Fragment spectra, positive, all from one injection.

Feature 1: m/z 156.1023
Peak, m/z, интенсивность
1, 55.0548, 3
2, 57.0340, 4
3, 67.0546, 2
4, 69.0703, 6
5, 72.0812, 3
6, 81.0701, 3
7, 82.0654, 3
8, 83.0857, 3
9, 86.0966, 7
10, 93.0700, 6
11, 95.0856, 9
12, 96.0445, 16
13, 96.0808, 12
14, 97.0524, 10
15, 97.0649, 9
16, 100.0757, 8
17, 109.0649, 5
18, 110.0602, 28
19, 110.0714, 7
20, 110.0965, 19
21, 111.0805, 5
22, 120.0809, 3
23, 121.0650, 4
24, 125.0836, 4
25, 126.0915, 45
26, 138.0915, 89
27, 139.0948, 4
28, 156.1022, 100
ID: Ion formula C8H14NO2+; adduct and structure open. Confidence 0.99. Elutes at 1.5 min.
Annotated peaks: m/z 156.1022 C8H14NO2+ (precursor) | m/z 138.0915 C8H12NO+ (loss of H2O) | m/z 126.0915 C7H12NO+ (loss of CH2O) | m/z 121.0650 C8H9O+ (loss of H2O + NH3) | m/z 111.0805 C7H11O+ (loss of CH3NO) | m/z 110.0965 C7H12N+ (loss of CH2O2) | m/z 110.0602 C6H8NO+ (loss of C2H6O) | m/z 109.0649 C7H9O+ (loss of CH5NO) | m/z 100.0757 C5H10NO+ (loss of C3H4O) | m/z 97.0649 C6H9O+ (loss of C2H5NO) | m/z 96.0808 C6H10N+ (loss of C2H4O2) | m/z 96.0445 C5H6NO+ (loss of C3H8O) | m/z 95.0856 C7H11+ (loss of CH3NO2) | m/z 93.0700 C7H9+ (loss of CH5NO2) | m/z 86.0966 C5H12N+ (loss of C3H2O2) | m/z 69.0703 C5H9+ (loss of C3H5NO2) | m/z 57.0340 C3H5O+ (loss of C5H9NO)

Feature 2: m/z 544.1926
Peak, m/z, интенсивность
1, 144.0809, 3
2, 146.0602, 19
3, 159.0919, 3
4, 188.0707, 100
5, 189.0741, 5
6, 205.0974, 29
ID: Unknown. Elutes at 1.4 min.

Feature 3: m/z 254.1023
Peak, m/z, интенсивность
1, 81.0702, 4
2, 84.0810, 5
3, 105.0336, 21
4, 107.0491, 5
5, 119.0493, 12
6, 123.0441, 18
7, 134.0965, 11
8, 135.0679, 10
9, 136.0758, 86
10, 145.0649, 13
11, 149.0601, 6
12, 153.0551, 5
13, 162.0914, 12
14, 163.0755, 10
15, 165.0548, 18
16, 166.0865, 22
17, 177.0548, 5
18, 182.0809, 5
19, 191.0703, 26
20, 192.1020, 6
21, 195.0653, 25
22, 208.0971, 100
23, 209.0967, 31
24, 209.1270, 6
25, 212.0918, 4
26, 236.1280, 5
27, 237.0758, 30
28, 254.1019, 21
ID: C12H16NO5+; most likely C12H15NO5 as [M+H]+. No structure assigned. Confidence 0.97. Elutes at 1.4 min.
Annotated peaks: m/z 254.1019 C12H16NO5+ (precursor) | m/z 237.0758 C12H13O5+ (loss of NH3) | m/z 212.0918 C10H14NO4+ (loss of C2H2O) | m/z 208.0971 C11H14NO3+ (loss of CH2O2) | m/z 195.0653 C10H11O4+ (loss of C2H5NO) | m/z 192.1020 C11H14NO2+ (loss of CH2O3) | m/z 191.0703 C11H11O3+ (loss of CH5NO2) | m/z 182.0809 C9H12NO3+ (loss of C3H4O2) | m/z 177.0548 C10H9O3+ (loss of C2H7NO2) | m/z 166.0865 C9H12NO2+ (loss of C3H4O3) | m/z 165.0548 C9H9O3+ (loss of C3H7NO2) | m/z 163.0755 C10H11O2+ (loss of C2H5NO3) | m/z 162.0914 C10H12NO+ (loss of C2H4O4) | m/z 153.0551 C8H9O3+ | m/z 149.0601 C9H9O2+ | m/z 145.0649 C10H9O+ | m/z 136.0758 C8H10NO+ | m/z 134.0965 C9H12N+ | m/z 123.0441 C7H7O2+ | m/z 119.0493 C8H7O+ | m/z 107.0491 C7H7O+ | m/z 105.0336 C7H5O+ | m/z 84.0810 C5H10N+ | m/z 81.0702 C6H9+

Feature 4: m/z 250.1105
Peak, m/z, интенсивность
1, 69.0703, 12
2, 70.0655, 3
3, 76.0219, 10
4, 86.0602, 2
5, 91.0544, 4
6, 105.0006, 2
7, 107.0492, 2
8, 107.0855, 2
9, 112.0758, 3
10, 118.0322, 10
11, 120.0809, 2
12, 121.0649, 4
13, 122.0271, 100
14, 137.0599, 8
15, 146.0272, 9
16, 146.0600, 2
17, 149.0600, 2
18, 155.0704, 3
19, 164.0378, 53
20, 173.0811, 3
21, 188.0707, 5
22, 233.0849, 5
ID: Ion formula probably C10H20NO4S+. Confidence 0.69. Elutes at 1.5 min.
Annotated peaks: m/z 233.0849 C10H17O4S+ (loss of NH3) | m/z 164.0378 C5H10NO3S+ (loss of C5H10O) | m/z 146.0272 C5H8NO2S+ | m/z 137.0599 C8H9O2+ | m/z 122.0271 C3H8NO2S+ | m/z 118.0322 C4H8NOS+ | m/z 91.0544 C7H7+ | m/z 76.0219 C2H6NS+ | m/z 69.0703 C5H9+
Ranked candidates for C10H19NO4S [M+H]+: 0.12 N-acetylfelinine*, CC(=O)NC(CSC(C)(C)CCO)C(=O)O | 0.88 none of these

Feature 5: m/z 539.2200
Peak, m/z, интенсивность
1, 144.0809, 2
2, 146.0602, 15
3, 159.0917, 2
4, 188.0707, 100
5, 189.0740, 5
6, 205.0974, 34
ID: Not annotated. Elutes at 1.5 min.

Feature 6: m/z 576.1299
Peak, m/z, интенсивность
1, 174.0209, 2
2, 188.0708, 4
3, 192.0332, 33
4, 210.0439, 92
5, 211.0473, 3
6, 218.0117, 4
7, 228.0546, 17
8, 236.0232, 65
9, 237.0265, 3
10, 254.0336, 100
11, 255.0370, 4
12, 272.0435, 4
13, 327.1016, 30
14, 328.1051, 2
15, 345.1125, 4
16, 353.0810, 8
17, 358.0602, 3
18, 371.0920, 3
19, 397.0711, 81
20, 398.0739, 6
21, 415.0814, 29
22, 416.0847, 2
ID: Unknown. Elutes at 1.5 min.

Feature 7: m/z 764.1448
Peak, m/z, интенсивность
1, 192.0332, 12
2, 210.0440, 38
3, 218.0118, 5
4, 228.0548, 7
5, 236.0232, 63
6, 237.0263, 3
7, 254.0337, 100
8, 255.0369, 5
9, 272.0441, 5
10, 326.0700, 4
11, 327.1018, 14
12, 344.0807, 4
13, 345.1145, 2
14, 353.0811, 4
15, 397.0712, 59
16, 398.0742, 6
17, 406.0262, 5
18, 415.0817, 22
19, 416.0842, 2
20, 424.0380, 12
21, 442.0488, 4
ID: Unknown. Elutes at 1.5 min.

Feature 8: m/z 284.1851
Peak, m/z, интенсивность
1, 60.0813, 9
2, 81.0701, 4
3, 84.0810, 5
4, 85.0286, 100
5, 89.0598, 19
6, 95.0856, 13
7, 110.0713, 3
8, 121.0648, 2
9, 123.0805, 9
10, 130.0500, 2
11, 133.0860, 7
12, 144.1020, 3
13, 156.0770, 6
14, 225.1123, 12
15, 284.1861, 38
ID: acylcarnitine; CAR 8:2; C15H25NO4; [M+H]+. Elutes at 1.5 min.
Annotated peaks: m/z 284.1861 C15H26NO4+ (precursor) | m/z 225.1123 C12H17O4+ (loss of C3H9N) | m/z 123.0805 C8H11O+ | m/z 95.0856 C7H11+ | m/z 85.0286 C4H5O2+ | m/z 84.0810 C5H10N+ | m/z 60.0813 C3H10N+

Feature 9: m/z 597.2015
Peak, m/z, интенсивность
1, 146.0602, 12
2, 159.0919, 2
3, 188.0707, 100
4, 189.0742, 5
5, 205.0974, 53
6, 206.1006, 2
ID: Unknown. Elutes at 1.4 min.

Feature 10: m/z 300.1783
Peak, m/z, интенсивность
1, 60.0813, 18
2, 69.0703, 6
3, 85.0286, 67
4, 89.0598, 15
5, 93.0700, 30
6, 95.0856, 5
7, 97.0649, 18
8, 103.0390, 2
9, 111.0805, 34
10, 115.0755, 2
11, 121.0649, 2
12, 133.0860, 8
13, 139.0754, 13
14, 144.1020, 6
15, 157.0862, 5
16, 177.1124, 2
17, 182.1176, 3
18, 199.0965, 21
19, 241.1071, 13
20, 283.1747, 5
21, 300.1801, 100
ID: Ion formula C15H26NO5+; adduct and structure open. Confidence 1.00. Elutes at 1.6 min.
Annotated peaks: m/z 300.1801 C15H26NO5+ (precursor) | m/z 241.1071 C12H17O5+ (loss of C3H9N) | m/z 199.0965 C10H15O4+ | m/z 157.0862 C8H13O3+ | m/z 144.1020 C7H14NO2+ | m/z 139.0754 C8H11O2+ | m/z 133.0860 C6H13O3+ | m/z 111.0805 C7H11O+ | m/z 97.0649 C6H9O+ | m/z 95.0856 C7H11+ | m/z 93.0700 C7H9+ | m/z 89.0598 C4H9O2+ | m/z 85.0286 C4H5O2+ | m/z 69.0703 C5H9+ | m/z 60.0813 C3H10N+

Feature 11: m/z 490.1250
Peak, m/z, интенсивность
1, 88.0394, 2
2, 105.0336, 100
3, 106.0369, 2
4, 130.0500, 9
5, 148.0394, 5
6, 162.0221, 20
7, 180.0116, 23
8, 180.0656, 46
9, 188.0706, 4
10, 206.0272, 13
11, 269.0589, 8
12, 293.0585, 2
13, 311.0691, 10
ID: Unknown. Elutes at 1.6 min.

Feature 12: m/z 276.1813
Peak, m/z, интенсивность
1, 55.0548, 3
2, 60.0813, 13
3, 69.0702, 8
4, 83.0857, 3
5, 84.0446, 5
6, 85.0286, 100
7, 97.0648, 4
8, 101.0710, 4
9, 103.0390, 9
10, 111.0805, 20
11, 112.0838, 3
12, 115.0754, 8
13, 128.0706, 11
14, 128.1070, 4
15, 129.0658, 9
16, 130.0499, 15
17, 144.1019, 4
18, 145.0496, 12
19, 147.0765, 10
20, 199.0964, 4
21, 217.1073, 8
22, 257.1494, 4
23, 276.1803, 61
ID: CAR 6:0;O, C13H25NO5, [M+H]+; acylcarnitine by its class-specific fragments. Elutes at 1.5 min.
Annotated peaks: m/z 276.1803 C13H26NO5+ (precursor) | m/z 217.1073 C10H17O5+ (loss of C3H9N) | m/z 145.0496 C6H9O4+ | m/z 144.1019 C7H14NO2+ | m/z 130.0499 C5H8NO3+ | m/z 128.0706 C6H10NO2+ | m/z 115.0754 C6H11O2+ | m/z 111.0805 C7H11O+ | m/z 103.0390 C4H7O3+ | m/z 85.0286 C4H5O2+ | m/z 84.0446 C4H6NO+ | m/z 69.0702 C5H9+ | m/z 60.0813 C3H10N+

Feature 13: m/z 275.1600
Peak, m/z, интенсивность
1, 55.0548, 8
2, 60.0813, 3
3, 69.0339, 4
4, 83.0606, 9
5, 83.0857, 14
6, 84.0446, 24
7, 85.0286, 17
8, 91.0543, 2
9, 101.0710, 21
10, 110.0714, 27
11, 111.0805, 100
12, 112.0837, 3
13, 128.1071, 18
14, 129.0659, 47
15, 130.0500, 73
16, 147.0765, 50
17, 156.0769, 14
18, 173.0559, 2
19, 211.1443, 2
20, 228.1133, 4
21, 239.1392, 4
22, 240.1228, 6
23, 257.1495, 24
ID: C12H23N2O5+; most likely C12H22N2O5 as [M+H]+. No structure assigned. Confidence 0.98. Elutes at 1.4 min.
Annotated peaks: m/z 257.1495 C12H21N2O4+ (loss of H2O) | m/z 240.1228 C12H18NO4+ (loss of H2O + NH3) | m/z 239.1392 C12H19N2O3+ (loss of 2 H2O) | m/z 147.0765 C5H11N2O3+ | m/z 130.0500 C5H8NO3+ | m/z 129.0659 C5H9N2O2+ | m/z 128.1071 C7H14NO+ | m/z 111.0805 C7H11O+ | m/z 101.0710 C4H9N2O+ | m/z 85.0286 C4H5O2+ | m/z 84.0446 C4H6NO+ | m/z 83.0857 C6H11+ | m/z 83.0606 C4H7N2+ | m/z 55.0548 C4H7+
Ranked candidates for C12H22N2O5 [M+H]+: 0.30 N(2)-(3-hydroxy-3-methylhexanoyl)-glutamine, CCCC(C)(O)CC(=O)NC(CCC(N)=O)C(=O)O | 0.03 5-amino-2-(3-hydroxyheptanoylamino)-5-oxopentanoic acid, CCCCC(O)CC(=O)NC(CCC(N)=O)C(=O)O (in silico) | 0.67 none of these

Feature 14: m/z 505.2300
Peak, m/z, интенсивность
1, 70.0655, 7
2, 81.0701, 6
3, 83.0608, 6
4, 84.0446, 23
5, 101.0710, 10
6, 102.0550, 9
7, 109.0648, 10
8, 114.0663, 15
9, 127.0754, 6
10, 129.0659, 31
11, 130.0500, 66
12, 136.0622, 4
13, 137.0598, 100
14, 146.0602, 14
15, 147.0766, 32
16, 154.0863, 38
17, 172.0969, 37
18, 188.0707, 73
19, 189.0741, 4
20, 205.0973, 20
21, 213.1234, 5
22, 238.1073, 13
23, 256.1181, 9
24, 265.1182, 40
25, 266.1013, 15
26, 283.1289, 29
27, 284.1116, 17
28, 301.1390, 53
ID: C24H33N4O8+; most likely C24H32N4O8 as [M+H]+. No structure assigned. Confidence 0.96. Elutes at 1.5 min.
Annotated peaks: m/z 301.1390 C13H21N2O6+ | m/z 283.1289 C13H19N2O5+ | m/z 265.1182 C13H17N2O4+ | m/z 256.1181 C12H18NO5+ | m/z 238.1073 C12H16NO4+ | m/z 213.1234 C10H17N2O3+ | m/z 205.0973 C11H13N2O2+ | m/z 188.0707 C11H10NO2+ | m/z 172.0969 C8H14NO3+ | m/z 154.0863 C8H12NO2+ | m/z 147.0766 C5H11N2O3+ | m/z 146.0602 C9H8NO+ | m/z 137.0598 C8H9O2+ | m/z 130.0500 C5H8NO3+ | m/z 129.0659 C5H9N2O2+ | m/z 127.0754 C7H11O2+ | m/z 114.0663 C4H8N3O+ | m/z 109.0648 C7H9O+ | m/z 102.0550 C4H8NO2+ | m/z 101.0710 C4H9N2O+ | m/z 84.0446 C4H6NO+ | m/z 83.0608 C4H7N2+ | m/z 81.0701 C6H9+ | m/z 70.0655 C4H8N+

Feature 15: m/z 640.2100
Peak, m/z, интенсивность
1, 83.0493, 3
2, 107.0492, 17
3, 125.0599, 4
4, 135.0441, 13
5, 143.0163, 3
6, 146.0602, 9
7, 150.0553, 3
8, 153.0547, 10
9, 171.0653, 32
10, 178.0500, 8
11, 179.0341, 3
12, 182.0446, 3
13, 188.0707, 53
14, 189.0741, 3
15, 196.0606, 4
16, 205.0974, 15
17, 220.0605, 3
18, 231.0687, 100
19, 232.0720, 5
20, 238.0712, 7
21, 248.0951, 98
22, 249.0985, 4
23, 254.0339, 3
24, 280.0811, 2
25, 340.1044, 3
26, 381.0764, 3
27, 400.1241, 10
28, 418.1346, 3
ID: Unknown. Elutes at 1.5 min.

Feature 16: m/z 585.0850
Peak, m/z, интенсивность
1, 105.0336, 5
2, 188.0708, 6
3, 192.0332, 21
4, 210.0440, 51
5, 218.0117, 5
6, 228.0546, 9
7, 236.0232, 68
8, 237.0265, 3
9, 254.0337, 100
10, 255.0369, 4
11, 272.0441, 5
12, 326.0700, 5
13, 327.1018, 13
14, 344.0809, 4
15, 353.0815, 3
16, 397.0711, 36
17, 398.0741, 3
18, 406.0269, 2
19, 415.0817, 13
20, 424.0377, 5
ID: No confident match or formula. Elutes at 1.4 min.

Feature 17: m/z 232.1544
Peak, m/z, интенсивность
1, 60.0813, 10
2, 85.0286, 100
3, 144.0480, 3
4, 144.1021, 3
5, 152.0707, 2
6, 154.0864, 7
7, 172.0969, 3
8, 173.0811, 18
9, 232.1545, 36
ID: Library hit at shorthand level: CAR 4:0 | C11H22NO4 | [M]+. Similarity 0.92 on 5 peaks. Elutes at 1.4 min.
Annotated peaks: m/z 232.1545 C11H22NO4+ (precursor) | m/z 173.0811 C8H13O4+ (loss of C3H9N) | m/z 144.1021 C7H14NO2+ (loss of C4H8O2) | m/z 85.0286 C4H5O2+ | m/z 60.0813 C3H10N+

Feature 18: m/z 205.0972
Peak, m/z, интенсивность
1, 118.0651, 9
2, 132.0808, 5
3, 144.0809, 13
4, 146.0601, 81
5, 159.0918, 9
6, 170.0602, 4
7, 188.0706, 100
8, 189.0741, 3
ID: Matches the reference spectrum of Tryptophan. Formula C11H12N2O2, ion [M+H]+, structure NC(Cc1c[nH]c2ccccc12)C(=O)O. Alternative with the same formula: O=C(O)CNCc1c[nH]c2ccccc12. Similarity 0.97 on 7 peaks. Elutes at 1.4 min.
Annotated peaks: m/z 188.0706 C11H10NO2+ (loss of NH3) | m/z 170.0602 C11H8NO+ (loss of H2O + NH3) | m/z 159.0918 C10H11N2+ (loss of CH2O2) | m/z 146.0601 C9H8NO+ (loss of C2H5NO) | m/z 144.0809 C10H10N+ (loss of CH3NO2) | m/z 132.0808 C9H10N+ (loss of C2H3NO2) | m/z 118.0651 C8H8N+ (loss of C3H5NO2)

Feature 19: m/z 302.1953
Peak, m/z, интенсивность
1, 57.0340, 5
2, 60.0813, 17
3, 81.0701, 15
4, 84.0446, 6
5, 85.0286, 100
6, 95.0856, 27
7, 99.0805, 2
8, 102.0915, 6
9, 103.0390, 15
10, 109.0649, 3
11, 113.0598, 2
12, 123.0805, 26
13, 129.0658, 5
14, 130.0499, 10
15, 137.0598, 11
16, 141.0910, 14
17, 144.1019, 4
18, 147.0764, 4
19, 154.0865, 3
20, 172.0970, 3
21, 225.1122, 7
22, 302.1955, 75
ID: acylcarnitine; CAR 8:1;O; C15H27NO5; [M+H]+. Elutes at 1.4 min.
Annotated peaks: m/z 302.1955 C15H28NO5+ (precursor) | m/z 225.1122 C12H17O4+ (loss of C3H11NO) | m/z 144.1019 C7H14NO2+ | m/z 141.0910 C8H13O2+ | m/z 137.0598 C8H9O2+ | m/z 130.0499 C5H8NO3+ | m/z 123.0805 C8H11O+ | m/z 103.0390 C4H7O3+ | m/z 102.0915 C5H12NO+ | m/z 95.0856 C7H11+ | m/z 85.0286 C4H5O2+ | m/z 84.0446 C4H6NO+ | m/z 81.0701 C6H9+ | m/z 60.0813 C3H10N+ | m/z 57.0340 C3H5O+

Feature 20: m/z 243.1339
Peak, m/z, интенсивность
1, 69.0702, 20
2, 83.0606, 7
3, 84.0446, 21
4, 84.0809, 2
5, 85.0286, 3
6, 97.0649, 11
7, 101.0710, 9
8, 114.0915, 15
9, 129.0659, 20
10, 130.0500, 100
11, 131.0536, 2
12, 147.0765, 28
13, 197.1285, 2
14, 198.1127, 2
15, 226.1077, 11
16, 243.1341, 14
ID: Ion formula C11H19N2O4+; adduct and structure open. Likely class: Carboxylic acids and derivatives. Confidence 1.00. Elutes at 1.5 min.
Annotated peaks: m/z 243.1341 C11H19N2O4+ (precursor) | m/z 226.1077 C11H16NO4+ (loss of NH3) | m/z 147.0765 C5H11N2O3+ (loss of C6H8O) | m/z 130.0500 C5H8NO3+ | m/z 129.0659 C5H9N2O2+ | m/z 114.0915 C6H12NO+ | m/z 101.0710 C4H9N2O+ | m/z 97.0649 C6H9O+ | m/z 84.0446 C4H6NO+ | m/z 83.0606 C4H7N2+ | m/z 69.0702 C5H9+

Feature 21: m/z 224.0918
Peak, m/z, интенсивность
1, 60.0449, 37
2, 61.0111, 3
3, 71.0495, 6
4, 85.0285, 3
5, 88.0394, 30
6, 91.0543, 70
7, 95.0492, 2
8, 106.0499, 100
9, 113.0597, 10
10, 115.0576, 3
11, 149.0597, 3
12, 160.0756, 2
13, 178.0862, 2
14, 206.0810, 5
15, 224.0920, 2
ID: C11H14NO4+; most likely C11H13NO4 as [M+H]+. No structure assigned. Likely class: Carboxylic acids and derivatives. Confidence 0.99. Elutes at 1.6 min.
Annotated peaks: m/z 224.0920 C11H14NO4+ (precursor) | m/z 206.0810 C11H12NO3+ (loss of H2O) | m/z 113.0597 C6H9O2+ | m/z 106.0499 C3H8NO3+ | m/z 91.0543 C7H7+ | m/z 88.0394 C3H6NO2+ | m/z 71.0495 C4H7O+ | m/z 60.0449 C2H6NO+
Ranked candidates for C11H13NO4 [M+H]+: 0.22 phenylacetylserine, O=C(Cc1ccccc1)NC(CO)C(=O)O | 0.78 none of these

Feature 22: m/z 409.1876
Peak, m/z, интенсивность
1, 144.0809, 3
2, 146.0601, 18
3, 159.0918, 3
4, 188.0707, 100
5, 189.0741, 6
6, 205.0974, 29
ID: Ion formula C22H25N4O4+; adduct and structure open. Confidence 0.99. Elutes at 1.4 min.
Annotated peaks: m/z 205.0974 C11H13N2O2+ | m/z 188.0707 C11H10NO2+ | m/z 146.0601 C9H8NO+
Ranked candidates for C11H12N2O2 [2M+H]+: 0.30 Tryptophan, NC(Cc1c[nH]c2ccccc12)C(=O)O | 0.70 none of these

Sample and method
Sample origin: Homo sapiens
Acquired on: Q Exactive
Preparation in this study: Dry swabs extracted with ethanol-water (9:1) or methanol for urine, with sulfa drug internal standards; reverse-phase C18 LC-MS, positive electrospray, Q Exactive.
This injection: extract: methanol; method: C18 positive ESI, Q Exactive; material: urine; clinical group: healthy
Project: Amerindians UrbanizationGradient
Tags: feces, urine, skin, urban
